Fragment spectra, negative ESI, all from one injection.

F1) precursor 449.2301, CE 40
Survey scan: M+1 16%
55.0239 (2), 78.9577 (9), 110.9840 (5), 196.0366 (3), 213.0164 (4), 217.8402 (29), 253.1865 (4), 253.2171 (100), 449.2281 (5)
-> [M-H]- of PA 18:1, C21H39O8P. Elutes at 9.6 min.
Assigned peaks: 78.9577 = O3P- | 110.9840 = CH4O4P- | 253.2171 = C16H29O2- | 449.2281 = C21H38O8P- (precursor)

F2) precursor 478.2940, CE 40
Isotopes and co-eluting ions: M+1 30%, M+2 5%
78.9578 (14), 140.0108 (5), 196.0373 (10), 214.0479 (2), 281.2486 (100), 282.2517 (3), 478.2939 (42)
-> LPE 18:1, C23H46NO7P, [M-H]-; lysophosphatidylethanolamine by its class-specific fragments. Elutes at 9.6 min.
Assigned peaks: 78.9578 = O3P- | 140.0108 = C2H7NO4P- | 196.0373 = C5H11NO5P- | 478.2939 = C23H45NO7P- (precursor)

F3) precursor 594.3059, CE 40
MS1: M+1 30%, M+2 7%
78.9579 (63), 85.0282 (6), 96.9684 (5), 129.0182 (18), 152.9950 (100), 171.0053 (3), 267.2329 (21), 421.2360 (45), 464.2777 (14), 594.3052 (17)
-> Ion C27H49NO11P-, likely [M-H]- of C27H50NO11P; structure open. Elutes at 9.6 min.
Assigned peaks: 78.9579 = O3P- | 85.0282 = C4H5O2- | 96.9684 = H2O4P- | 129.0182 = C5H5O4- | 152.9950 = C3H6O5P- | 464.2777 = C22H43NO7P- | 594.3052 = C27H49NO11P- (precursor)

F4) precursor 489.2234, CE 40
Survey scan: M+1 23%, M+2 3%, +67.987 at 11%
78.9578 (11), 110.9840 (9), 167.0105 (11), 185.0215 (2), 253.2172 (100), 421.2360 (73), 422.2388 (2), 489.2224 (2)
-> Ion C21H39NaO9P-, likely [M-H+HCOONa]- of C20H39O7P; structure open. Class: Glycerophospholipids. Another ion of the same compound would help confirm this. Elutes at 9.5 min.
Assigned peaks: 78.9578 = O3P- | 253.2172 = C16H29O2- | 489.2224 = C21H39NaO9P- (precursor)

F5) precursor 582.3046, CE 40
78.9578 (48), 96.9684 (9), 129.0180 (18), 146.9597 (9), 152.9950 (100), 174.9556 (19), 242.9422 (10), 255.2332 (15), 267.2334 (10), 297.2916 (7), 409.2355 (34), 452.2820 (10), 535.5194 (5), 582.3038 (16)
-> The ion is C26H49NO11P-. Class: Glycerophospholipids. Elutes at 9.5 min.
Assigned peaks: 78.9578 = O3P- | 96.9684 = H2O4P- | 129.0180 = C5H5O4- | 152.9950 = C3H6O5P- | 409.2355 = C19H38O7P- | 582.3038 = C26H49NO11P- (precursor)

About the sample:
Sample origin: Edwardsiella tarda
MS platform: Agilent 6470A
Medium: M9 minimal medium
Strain: ATCC 15947
Treatment: exogenous L-arginine
Material: Bacterial cells
Time: 5 h
Run details: chromatography: Normal phase; Agilent ZORBAX Eclipse Plus C18 (100 x 2.1 mm, 3.5 µm)
Dataset: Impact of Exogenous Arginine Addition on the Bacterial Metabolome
